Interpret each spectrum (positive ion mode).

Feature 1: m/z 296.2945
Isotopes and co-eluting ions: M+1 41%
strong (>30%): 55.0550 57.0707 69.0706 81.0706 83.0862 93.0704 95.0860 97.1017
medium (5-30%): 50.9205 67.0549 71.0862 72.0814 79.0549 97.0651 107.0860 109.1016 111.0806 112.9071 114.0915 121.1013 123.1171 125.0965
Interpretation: Composition C19H38NO+; not identified further. It comes off at 14.7 min. Collision energy 55.
Peak assignments: 55.0550 = C4H7+; 57.0707 = C4H9+; 67.0549 = C5H7+; 69.0706 = C5H9+; 71.0862 = C5H11+; 72.0814 = C4H10N+; 79.0549 = C6H7+; 81.0706 = C6H9+; 83.0862 = C6H11+; 93.0704 = C7H9+; 95.0860 = C7H11+; 97.0651 = C6H9O+; 97.1017 = C7H13+; 107.0860 = C8H11+; 109.1016 = C8H13+; 111.0806 = C7H11O+; 114.0915 = C6H12NO+; 121.1013 = C9H13+; 123.1171 = C9H15+; 125.0965 = C8H13O+

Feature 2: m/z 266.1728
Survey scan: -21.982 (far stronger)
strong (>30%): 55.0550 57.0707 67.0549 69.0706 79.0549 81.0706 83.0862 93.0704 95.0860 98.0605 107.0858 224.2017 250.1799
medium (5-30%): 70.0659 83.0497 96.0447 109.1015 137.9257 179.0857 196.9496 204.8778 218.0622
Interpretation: Composition C13H25NNaO3+; not identified further. This ion alone may not settle the call. It comes off at 14.7 min. Collision energy 55.
Peak assignments: 55.0550 = C4H7+; 57.0707 = C4H9+; 67.0549 = C5H7+; 69.0706 = C5H9+; 70.0659 = C4H8N+; 79.0549 = C6H7+; 81.0706 = C6H9+; 83.0497 = C5H7O+; 83.0862 = C6H11+; 93.0704 = C7H9+; 95.0860 = C7H11+; 96.0447 = C5H6NO+; 98.0605 = C5H8NO+; 107.0858 = C8H11+; 109.1015 = C8H13+

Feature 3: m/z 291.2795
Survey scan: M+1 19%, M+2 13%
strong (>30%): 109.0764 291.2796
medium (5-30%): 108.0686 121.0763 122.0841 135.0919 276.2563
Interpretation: Composition C19H35N2+; not identified further. It comes off at 14.8 min. Collision energy 55.
Peak assignments: 108.0686 = C6H8N2+•; 109.0764 = C6H9N2+; 121.0763 = C7H9N2+; 135.0919 = C8H11N2+; 291.2796 = C19H35N2+ (precursor)

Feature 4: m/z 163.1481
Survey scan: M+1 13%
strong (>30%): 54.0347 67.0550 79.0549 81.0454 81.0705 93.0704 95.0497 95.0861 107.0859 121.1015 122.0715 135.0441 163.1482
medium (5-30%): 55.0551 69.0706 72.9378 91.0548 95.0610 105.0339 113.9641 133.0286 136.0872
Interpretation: Composition C12H19+; not identified further. It comes off at 14.7 min. Collision energy 55.
Peak assignments: 55.0551 = C4H7+; 67.0550 = C5H7+ loss of C7H12; 69.0706 = C5H9+ loss of C7H10; 79.0549 = C6H7+ loss of C6H12; 81.0705 = C6H9+ loss of C6H10; 91.0548 = C7H7+ loss of C5H12; 93.0704 = C7H9+ loss of C5H10; 95.0861 = C7H11+ loss of C5H8; 107.0859 = C8H11+ loss of C4H8; 121.1015 = C9H13+ loss of C3H6; 163.1482 = C12H19+ (precursor)

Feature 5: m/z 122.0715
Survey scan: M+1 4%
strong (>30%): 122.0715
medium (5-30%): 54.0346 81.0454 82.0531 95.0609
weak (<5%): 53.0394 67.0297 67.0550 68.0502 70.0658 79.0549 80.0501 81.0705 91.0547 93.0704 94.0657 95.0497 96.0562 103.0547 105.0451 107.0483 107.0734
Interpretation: Composition C6H8N3+; not identified further. It comes off at 14.7 min. Collision energy 55.
Peak assignments: 53.0394 = C4H5+ loss of C2H3N3; 54.0346 = C3H4N+ loss of C3H4N2; 67.0297 = C3H3N2+ loss of C3H5N; 67.0550 = C5H7+ loss of CHN3; 68.0502 = C4H6N+ loss of C2H2N2; 80.0501 = C5H6N+ loss of CH2N2; 81.0454 = C4H5N2+ loss of C2H3N; 95.0609 = C5H7N2+ loss of HCN; 96.0562 = C4H6N3+ loss of C2H2; 105.0451 = C6H5N2+ loss of NH3; 122.0715 = C6H8N3+ (precursor)

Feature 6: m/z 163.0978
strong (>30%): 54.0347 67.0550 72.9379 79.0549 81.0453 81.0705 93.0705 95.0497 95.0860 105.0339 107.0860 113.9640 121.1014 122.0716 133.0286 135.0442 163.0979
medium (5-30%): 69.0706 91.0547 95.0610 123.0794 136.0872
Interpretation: Composition C8H11N4+; not identified further. It comes off at 14.7 min. Collision energy 55.
Peak assignments: 54.0347 = C3H4N+; 67.0550 = C5H7+ loss of C3H4N4; 69.0706 = C5H9+ loss of C3H2N4; 79.0549 = C6H7+ loss of C2H4N4; 81.0453 = C4H5N2+ loss of C4H6N2; 81.0705 = C6H9+ loss of C2H2N4; 95.0610 = C5H7N2+ loss of C3H4N2; 122.0716 = C6H8N3+ loss of C2H3N; 123.0794 = C6H9N3+•; 136.0872 = C7H10N3+ loss of HCN; 163.0979 = C8H11N4+ (precursor)

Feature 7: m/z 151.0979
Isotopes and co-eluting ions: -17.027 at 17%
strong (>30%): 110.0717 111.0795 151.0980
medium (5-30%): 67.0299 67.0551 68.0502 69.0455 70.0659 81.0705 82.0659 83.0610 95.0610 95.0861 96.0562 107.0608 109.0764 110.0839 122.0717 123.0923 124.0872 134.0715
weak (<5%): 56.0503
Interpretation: Composition C7H11N4+; not identified further. It comes off at 14.5 min. Collision energy 55.
Peak assignments: 56.0503 = C3H6N+ loss of C4H5N3; 67.0299 = C3H3N2+ loss of C4H8N2; 67.0551 = C5H7+ loss of C2H4N4; 68.0502 = C4H6N+ loss of C3H5N3; 69.0455 = C3H5N2+ loss of C4H6N2; 70.0659 = C4H8N+ loss of C3H3N3; 82.0659 = C5H8N+ loss of C2H3N3; 83.0610 = C4H7N2+ loss of C3H4N2; 95.0610 = C5H7N2+ loss of C2H4N2; 96.0562 = C4H6N3+ loss of C3H5N; 107.0608 = C6H7N2+ loss of CH4N2; 109.0764 = C6H9N2+ loss of CH2N2; 110.0717 = C5H8N3+ loss of C2H3N; 122.0717 = C6H8N3+ loss of CH3N; 124.0872 = C6H10N3+ loss of HCN; 134.0715 = C7H8N3+ loss of NH3; 151.0980 = C7H11N4+ (precursor)

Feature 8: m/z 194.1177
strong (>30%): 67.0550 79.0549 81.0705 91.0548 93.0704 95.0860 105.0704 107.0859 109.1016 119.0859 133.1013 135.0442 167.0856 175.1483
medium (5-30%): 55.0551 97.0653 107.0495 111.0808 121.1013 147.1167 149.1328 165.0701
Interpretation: Composition C11H16NO2+; not identified further. It comes off at 14.7 min. Collision energy 55.
Peak assignments: 55.0551 = C4H7+; 67.0550 = C5H7+; 79.0549 = C6H7+; 81.0705 = C6H9+; 91.0548 = C7H7+; 93.0704 = C7H9+; 95.0860 = C7H11+ loss of C4H5NO2; 97.0653 = C6H9O+ loss of C5H7NO; 105.0704 = C8H9+ loss of C3H7NO2; 107.0495 = C7H7O+ loss of C4H9NO; 107.0859 = C8H11+ loss of C3H5NO2; 109.1016 = C8H13+ loss of C3H3NO2; 111.0808 = C7H11O+ loss of C4H5NO; 119.0859 = C9H11+ loss of C2H5NO2; 121.1013 = C9H13+ loss of C2H3NO2; 133.1013 = C10H13+ loss of CH3NO2; 135.0442 = C8H7O2+ loss of C3H9N

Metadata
Sample origin: Bacteroides fragilis
MS platform: Thermo Q-Exactive HF
Preparation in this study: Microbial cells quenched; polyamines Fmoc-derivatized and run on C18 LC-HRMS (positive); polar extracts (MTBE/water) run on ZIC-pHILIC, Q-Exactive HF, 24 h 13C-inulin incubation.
Method: Fmoc-derivatization-LC-HRMS
Strain: ATCC 25285
Material: microbial cells
Time: 24 h
Treatment: 13C-labelled inulin tracer
Study: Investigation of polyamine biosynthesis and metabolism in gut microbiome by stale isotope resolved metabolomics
